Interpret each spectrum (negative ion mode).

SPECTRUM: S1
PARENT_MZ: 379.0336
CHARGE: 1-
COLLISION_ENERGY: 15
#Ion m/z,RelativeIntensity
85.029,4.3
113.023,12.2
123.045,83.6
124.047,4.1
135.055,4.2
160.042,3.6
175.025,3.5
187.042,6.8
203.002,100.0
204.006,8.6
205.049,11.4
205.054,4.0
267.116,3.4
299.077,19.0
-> Ion C13H15O11S-, likely [M-H]- of C13H16O11S; structure open. Likely class: Organooxygen compounds. (p = 0.94). RT = 130 s.
Fragment ions: 85.029 = C4H5O2-; 113.023 = C5H5O3-; 123.045 = C7H7O2-; 187.042 = C11H7O3-; 203.002 = C7H7O5S-; 205.049 = C11H9O4-; 299.077 = C13H15O8- (loss of SO3)

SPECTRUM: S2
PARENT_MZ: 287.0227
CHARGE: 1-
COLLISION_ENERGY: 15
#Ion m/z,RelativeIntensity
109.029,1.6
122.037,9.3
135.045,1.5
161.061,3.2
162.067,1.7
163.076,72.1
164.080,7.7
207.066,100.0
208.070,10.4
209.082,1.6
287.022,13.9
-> Ion C11H11O7S-, likely [M-H]- of C11H12O7S; structure open. (p = 0.84). RT = 149 s.
Possible structures for C11H12O7S [M-H]- (probability): O=C1CCC(Cc2ccc(O)c(OS(=O)(=O)O)c2)O1, p=6%; O=C1CCC(Cc2ccc(OS(=O)(=O)O)c(O)c2)O1, p=5%; none of these, p=89%
Fragment ions: 163.076 = C10H11O2-; 207.066 = C11H11O4- (loss of SO3); 287.022 = C11H11O7S- (precursor)

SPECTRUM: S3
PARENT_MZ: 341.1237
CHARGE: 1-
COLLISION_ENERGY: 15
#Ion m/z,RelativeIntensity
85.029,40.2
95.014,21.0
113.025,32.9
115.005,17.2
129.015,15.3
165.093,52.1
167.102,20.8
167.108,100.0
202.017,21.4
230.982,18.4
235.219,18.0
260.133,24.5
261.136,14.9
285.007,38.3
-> Ion formula C16H21O8-; adduct and structure open. (p = 0.91). RT = 384 s.
Fragment ions: 85.029 = C4H5O2-; 95.014 = C5H3O2-; 113.025 = C5H5O3-; 115.005 = C4H3O4-; 165.093 = C10H13O2-; 167.108 = C10H15O2-

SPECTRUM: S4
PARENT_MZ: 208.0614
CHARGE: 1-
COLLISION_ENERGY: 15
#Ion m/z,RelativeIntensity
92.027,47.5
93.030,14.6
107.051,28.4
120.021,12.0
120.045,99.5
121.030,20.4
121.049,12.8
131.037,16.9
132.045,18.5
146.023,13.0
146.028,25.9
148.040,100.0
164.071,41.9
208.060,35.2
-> Ion formula C10H10NO4-; adduct and structure open. Likely class: Carboxylic acids and derivatives. (p = 1.00). RT = 161 s.
Fragment ions: 107.051 = C7H7O-; 120.045 = C7H6NO- (loss of C3H4O3); 121.030 = C7H5O2- (loss of C3H5NO2); 132.045 = C8H6NO- (loss of C2H4O3); 148.040 = C8H6NO2- (loss of C2H4O2); 164.071 = C9H10NO2- (loss of CO2); 208.060 = C10H10NO4- (precursor)

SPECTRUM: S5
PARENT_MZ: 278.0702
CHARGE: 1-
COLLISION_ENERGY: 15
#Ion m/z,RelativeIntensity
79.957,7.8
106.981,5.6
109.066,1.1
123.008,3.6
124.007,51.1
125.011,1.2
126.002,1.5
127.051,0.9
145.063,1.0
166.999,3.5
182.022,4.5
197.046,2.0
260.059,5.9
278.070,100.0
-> Ion C10H16NO6S-, likely [M-H]- of C10H17NO6S; structure open. (p = 0.92). RT = 117 s.
Fragment ions: 106.981 = C2H3O3S-; 124.007 = C2H6NO3S-; 260.059 = C10H14NO5S- (loss of H2O); 278.070 = C10H16NO6S- (precursor)

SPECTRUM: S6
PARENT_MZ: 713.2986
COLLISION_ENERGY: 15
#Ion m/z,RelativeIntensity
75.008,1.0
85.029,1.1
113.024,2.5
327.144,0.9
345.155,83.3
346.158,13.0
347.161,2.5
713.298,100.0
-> No confident match or formula. RT = 278 s

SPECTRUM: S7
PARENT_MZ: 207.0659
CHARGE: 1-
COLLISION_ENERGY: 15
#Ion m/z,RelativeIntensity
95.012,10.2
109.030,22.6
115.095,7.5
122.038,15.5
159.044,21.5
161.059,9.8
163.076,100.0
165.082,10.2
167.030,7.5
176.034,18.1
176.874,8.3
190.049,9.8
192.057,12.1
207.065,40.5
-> Ion formula C11H11O4-; adduct and structure open. Possibly formed in the source. (p = 0.97). RT = 151 s.
Fragment ions: 109.030 = C6H5O2- (loss of C5H6O2); 159.044 = C10H7O2- (loss of CH4O2); 163.076 = C10H11O2- (loss of CO2); 207.065 = C11H11O4- (precursor)

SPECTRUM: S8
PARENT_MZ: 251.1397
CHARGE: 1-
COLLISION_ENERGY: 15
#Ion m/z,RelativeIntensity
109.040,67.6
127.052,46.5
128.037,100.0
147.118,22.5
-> Ion formula C13H19N2O3-; adduct and structure open. Another ion of the same compound would help confirm this. (p = 0.94). RT = 273 s.
Fragment ions: 109.040 = C5H5N2O-; 127.052 = C5H7N2O2-; 147.118 = C11H15-

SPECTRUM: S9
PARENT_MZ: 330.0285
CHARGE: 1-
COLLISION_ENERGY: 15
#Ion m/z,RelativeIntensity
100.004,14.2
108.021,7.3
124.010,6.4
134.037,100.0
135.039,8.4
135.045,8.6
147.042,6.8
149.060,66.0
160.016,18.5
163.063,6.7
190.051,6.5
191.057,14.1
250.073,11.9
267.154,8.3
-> Ion C12H12NO8S-, likely [M-H]- of C12H13NO8S; structure open. Likely class: Carboxylic acids and derivatives. (p = 0.93). RT = 127 s.
Fragment ions: 100.004 = C3H2NO3-; 135.045 = C8H7O2-; 149.060 = C9H9O2-; 190.051 = C10H8NO3-; 250.073 = C12H12NO5- (loss of SO3)

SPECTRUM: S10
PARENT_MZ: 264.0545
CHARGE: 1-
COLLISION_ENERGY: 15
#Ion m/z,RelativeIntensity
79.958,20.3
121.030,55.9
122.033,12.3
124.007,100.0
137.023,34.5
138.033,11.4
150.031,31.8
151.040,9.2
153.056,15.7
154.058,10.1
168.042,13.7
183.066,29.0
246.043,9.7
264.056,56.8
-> Ion formula probably C9H14NO6S-. (p = 0.52). RT = 105 s.
Fragment ions: 121.030 = C7H5O2-; 124.007 = C2H6NO3S-; 137.023 = C7H5O3-; 151.040 = C8H7O3-; 153.056 = C8H9O3-; 183.066 = C9H11O4- (loss of H3NO2S); 246.043 = C9H12NO5S- (loss of H2O); 264.056 = C9H14NO6S- (precursor)

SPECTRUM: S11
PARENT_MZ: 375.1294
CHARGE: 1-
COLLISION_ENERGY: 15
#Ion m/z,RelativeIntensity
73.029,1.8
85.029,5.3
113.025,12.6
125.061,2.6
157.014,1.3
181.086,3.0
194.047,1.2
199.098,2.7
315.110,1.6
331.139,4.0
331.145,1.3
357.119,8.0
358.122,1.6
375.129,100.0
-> Ion formula C16H23O10-; adduct and structure open. (p = 1.00). RT = 124 s.
Fragment ions: 73.029 = C3H5O2-; 85.029 = C4H5O2-; 113.025 = C5H5O3-; 125.061 = C7H9O2-; 157.014 = C6H5O5-; 181.086 = C10H13O3-; 199.098 = C10H15O4-; 315.110 = C14H19O8- (loss of C2H4O2); 331.139 = C15H23O8- (loss of CO2); 357.119 = C16H21O9- (loss of H2O); 375.129 = C16H23O10- (precursor)

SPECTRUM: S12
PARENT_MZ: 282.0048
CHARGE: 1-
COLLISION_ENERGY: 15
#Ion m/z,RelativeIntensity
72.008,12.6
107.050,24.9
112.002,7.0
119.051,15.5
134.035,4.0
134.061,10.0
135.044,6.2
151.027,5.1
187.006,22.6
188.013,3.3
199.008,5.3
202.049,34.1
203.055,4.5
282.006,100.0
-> Ion formula C9H9NNaO6S-; adduct and structure open. Likely class: Carboxylic acids and derivatives. Another ion of the same compound would help confirm this. (p = 0.98). RT = 75 s.
Fragment ions: 72.008 = C2H2NO2-; 107.050 = C7H7O-; 112.002 = C2H3NNaO3-; 119.051 = C8H7O-; 134.061 = C8H8NO-; 199.008 = C8H7O4S- (loss of CH2NNaO2); 202.049 = C9H9NNaO3- (loss of SO3); 282.006 = C9H9NNaO6S- (precursor)

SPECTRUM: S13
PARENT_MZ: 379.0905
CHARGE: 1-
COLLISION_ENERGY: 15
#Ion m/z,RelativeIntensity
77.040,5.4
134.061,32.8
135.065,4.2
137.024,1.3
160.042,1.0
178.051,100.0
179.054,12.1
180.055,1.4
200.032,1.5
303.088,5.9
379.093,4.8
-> Ion C18H14F3N2O4-, likely [M-H]- of C18H15F3N2O4; structure open. Likely class: Benzene and substituted derivatives. (p = 0.99). RT = 147 s

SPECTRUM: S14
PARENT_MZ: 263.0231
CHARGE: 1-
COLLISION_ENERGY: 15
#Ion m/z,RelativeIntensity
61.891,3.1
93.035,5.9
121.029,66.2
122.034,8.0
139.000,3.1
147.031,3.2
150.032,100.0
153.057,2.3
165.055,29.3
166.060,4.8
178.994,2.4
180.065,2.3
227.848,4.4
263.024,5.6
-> Ion formula probably C9H11O7S-. (p = 0.65). RT = 78 s.
Possible structures for C9H12O7S [M-H]- (probability): COc1cc(C(O)CO)ccc1OS(=O)(=O)O, p=46%; none of these, p=54%
Fragment ions: 93.035 = C6H5O-; 121.029 = C7H5O2-; 165.055 = C9H9O3- (loss of H2O4S); 263.024 = C9H11O7S- (precursor)

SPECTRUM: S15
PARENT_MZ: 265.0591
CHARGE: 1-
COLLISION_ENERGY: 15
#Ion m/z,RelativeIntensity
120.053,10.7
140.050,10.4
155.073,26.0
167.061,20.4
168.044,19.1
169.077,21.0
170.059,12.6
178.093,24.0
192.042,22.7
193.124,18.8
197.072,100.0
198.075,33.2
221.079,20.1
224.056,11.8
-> Ion C13H10N2NaO3-, likely [M+Na-2H]- of C13H12N2O3; structure open. Another ion of the same compound would help confirm this. (p = 0.90). RT = 342 s.
Fragment ions: 140.050 = C10H6N-; 167.061 = C11H7N2- (loss of C2H3NaO3); 169.077 = C11H9N2- (loss of C2HNaO3); 192.042 = C11H7NNaO- (loss of C2H3NO2); 197.072 = C12H9N2O- (loss of CHNaO2)

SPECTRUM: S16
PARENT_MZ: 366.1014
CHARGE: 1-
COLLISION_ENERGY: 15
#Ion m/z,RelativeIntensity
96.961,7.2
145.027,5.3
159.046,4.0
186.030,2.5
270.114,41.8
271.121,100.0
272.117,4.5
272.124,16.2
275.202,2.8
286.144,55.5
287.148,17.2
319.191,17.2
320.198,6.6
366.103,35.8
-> Ion C17H20NO6S-, likely [M-H]- of C17H21NO6S; structure open. (p = 0.96). RT = 393 s.
Possible structures for C17H21NO6S [M-H]- (probability): COc1cc(C=CC=CC(=O)N2CCCCC2)ccc1OS(=O)(=O)O (in silico), p=12%; COc1ccc(C=CC=CC(=O)N2CCCCC2)cc1OS(=O)(=O)O (in silico), p=3%; none of these, p=85%
Fragment ions: 96.961 = HO4S-; 270.114 = C16H16NO3- (loss of CH4O3S); 286.144 = C17H20NO3- (loss of SO3); 366.103 = C17H20NO6S- (precursor)

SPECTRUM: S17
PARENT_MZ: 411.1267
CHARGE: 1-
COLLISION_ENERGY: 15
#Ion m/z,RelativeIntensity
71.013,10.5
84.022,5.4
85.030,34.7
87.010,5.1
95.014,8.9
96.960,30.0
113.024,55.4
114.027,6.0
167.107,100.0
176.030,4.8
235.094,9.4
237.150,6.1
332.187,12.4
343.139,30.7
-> Ion C17H24NaO10-, likely [M-H+HCOONa]- of C16H24O8; structure open. Another ion of the same compound would help confirm this. (p = 0.93). RT = 390 s.
Fragment ions: 71.013 = C3H3O2-; 85.030 = C4H5O2-; 95.014 = C5H3O2-; 113.024 = C5H5O3-; 167.107 = C10H15O2-; 235.094 = C11H16NaO4-; 237.150 = C14H21O3-

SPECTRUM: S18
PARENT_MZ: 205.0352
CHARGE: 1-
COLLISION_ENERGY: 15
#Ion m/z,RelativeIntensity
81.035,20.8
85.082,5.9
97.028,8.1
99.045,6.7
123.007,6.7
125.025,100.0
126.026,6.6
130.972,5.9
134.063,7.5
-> Ion C7H9O7-, likely [M-H]- of C7H10O7; structure open. Likely class: Carboxylic acids and derivatives. (p = 0.98). RT = 82 s.
Possible structures for C7H10O7 [M-H]- (probability): 3-(carboxymethyl)-3-hydroxypentanedioic acid, O=C(O)CC(O)(CC(=O)O)CC(=O)O, p=13%; Homocitric acid, O=C(O)CCC(O)(CC(=O)O)C(=O)O, p=9%; 2-methylcitrate, CC(C(=O)O)C(O)(CC(=O)O)C(=O)O, p=7%; 2-methylisocitrate, CC(O)(C(=O)O)C(CC(=O)O)C(=O)O, p=3%; none of these, p=68%
Fragment ions: 81.035 = C5H5O-; 99.045 = C5H7O2-; 125.025 = C6H5O3- (loss of CH4O4)

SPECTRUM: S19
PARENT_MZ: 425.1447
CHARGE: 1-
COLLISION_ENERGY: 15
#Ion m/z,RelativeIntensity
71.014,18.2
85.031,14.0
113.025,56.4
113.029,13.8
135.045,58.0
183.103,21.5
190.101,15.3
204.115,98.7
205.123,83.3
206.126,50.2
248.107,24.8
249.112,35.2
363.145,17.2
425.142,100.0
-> Ion C20H25O10-, likely [M-H]- of C20H26O10; structure open. Likely class: Organooxygen compounds. (p = 0.92). RT = 243 s.
Possible structures for C20H26O10 [M-H]- (probability): delta-CEHC glucuronide, Cc1cc(OC2OC(C(=O)O)C(O)C(O)C2O)cc2c1OC(C)(CCC(=O)O)CC2, p=43%; CC(=CCC(=O)O)CCc1cc(O)c(C)cc1OC1OC(C(=O)O)C(O)C(O)C1O (in silico), p=4%; none of these, p=53%
Fragment ions: 71.014 = C3H3O2-; 85.031 = C4H5O2-; 113.025 = C5H5O3-; 135.045 = C8H7O2-; 183.103 = C10H15O3-; 205.123 = C13H17O2-; 249.112 = C14H17O4-; 363.145 = C19H23O7- (loss of CH2O3); 425.142 = C20H25O10- (precursor)

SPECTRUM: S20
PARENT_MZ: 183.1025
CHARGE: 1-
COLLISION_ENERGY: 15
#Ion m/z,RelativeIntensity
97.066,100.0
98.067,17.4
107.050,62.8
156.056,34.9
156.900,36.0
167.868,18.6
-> Ion formula C10H15O3-; adduct and structure open. (p = 0.94). RT = 250 s.
Possible structures for C10H16O3 [M-H]- (probability): 7-hydroxy-4-isopropenyl-7-methyloxepan-2-one, C=C(C)C1CCC(C)(O)OC(=O)C1, p=10%; none of these, p=90%
Fragment ions: 97.066 = C6H9O- (loss of C4H6O2); 107.050 = C7H7O- (loss of C3H8O2)

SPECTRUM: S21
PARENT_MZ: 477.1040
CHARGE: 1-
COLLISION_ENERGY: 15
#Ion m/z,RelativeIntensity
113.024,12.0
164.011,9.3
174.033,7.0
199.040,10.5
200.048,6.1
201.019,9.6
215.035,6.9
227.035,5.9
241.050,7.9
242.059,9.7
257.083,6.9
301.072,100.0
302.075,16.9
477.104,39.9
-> Ion C22H21O12-, likely [M-H]- of C22H22O12; structure open. Likely class: Flavonoids. (p = 0.92). RT = 320 s.
Possible structures for C22H22O12 [M-H]- (probability): Hesperetin 7-O-glucuronide, COc1ccc(C2CC(=O)c3c(O)cc(OC4OC(C(=O)O)C(O)C(O)C4O)cc3O2)cc1O, p=10%; none of these, p=90%
Fragment ions: 113.024 = C5H5O3-; 199.040 = C12H7O3-; 215.035 = C12H7O4-; 227.035 = C13H7O4-; 241.050 = C14H9O4-; 257.083 = C15H13O4-; 301.072 = C16H13O6-; 477.104 = C22H21O12- (precursor)

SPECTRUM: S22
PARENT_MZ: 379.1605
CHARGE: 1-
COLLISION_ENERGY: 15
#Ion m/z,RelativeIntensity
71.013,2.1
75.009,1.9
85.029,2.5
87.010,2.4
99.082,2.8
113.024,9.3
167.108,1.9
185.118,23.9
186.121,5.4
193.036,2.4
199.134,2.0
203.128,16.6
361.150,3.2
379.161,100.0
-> Ion C16H27O10-, likely [M-H]- of C16H28O10; structure open. (p = 0.93). RT = 186 s.
Fragment ions: 71.013 = C3H3O2-; 75.009 = C2H3O3-; 85.029 = C4H5O2-; 87.010 = C3H3O3-; 99.082 = C6H11O-; 113.024 = C5H5O3-; 167.108 = C10H15O2-; 185.118 = C10H17O3-; 193.036 = C6H9O7-; 199.134 = C11H19O3-; 203.128 = C10H19O4-; 361.150 = C16H25O9- (loss of H2O); 379.161 = C16H27O10- (precursor)

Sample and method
MS platform: Waters SYNAPT G2-S
